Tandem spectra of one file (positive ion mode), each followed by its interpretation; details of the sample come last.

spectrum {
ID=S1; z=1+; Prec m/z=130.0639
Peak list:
[50.0148, 20]
[51.0222, 100] C4H3+ loss of C5H5N
[52.0243, 2]
[62.0146, 6]
[63.0208, 7]
[74.0167, 10]
[75.0202, 5]
[85.0077, 3]
}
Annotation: Level 2: Quinoline | C9H7N | [M+H]+ | c1ccc2ncccc2c1. (Organoheterocyclic compounds / Quinolines and derivatives). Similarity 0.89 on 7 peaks. Observed at 90 s.

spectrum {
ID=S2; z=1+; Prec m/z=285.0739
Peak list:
[50.0163, 47]
[51.0216, 81] C4H3+
[68.0248, 42]
[77.0376, 53] C6H5+
[89.0367, 57] C7H5+
[91.0527, 49] C7H7+
[106.0425, 37]
[115.0527, 43] C9H7+
[118.0404, 100]
[139.0506, 100]
[142.0390, 36]
[157.0715, 44]
[158.0626, 40]
[169.0622, 37]
}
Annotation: C16H13O5+; most likely C16H12O5 as [M+H]+. No structure assigned. Observed at 94 s.
Possible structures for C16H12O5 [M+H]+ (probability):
  Glycitein, COc1cc2c(=O)c(-c3ccc(O)cc3)coc2cc1O 0.26
  other 0.74

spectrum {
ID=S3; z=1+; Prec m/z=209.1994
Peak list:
[55.0548, 100] C4H7+
[66.0313, 18]
[70.0265, 8]
[77.0398, 5] C6H5+
[91.0546, 5] C7H7+
[95.0571, 8]
[115.0532, 10]
[138.0326, 11]
[140.0473, 29]
[152.0593, 12]
[166.0722, 4]
}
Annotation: Composition C13H25N2+; not identified further. Observed at 97 s.

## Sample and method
Species: Antarctic bacteria
Instrument: Agilent QTOF
Preparation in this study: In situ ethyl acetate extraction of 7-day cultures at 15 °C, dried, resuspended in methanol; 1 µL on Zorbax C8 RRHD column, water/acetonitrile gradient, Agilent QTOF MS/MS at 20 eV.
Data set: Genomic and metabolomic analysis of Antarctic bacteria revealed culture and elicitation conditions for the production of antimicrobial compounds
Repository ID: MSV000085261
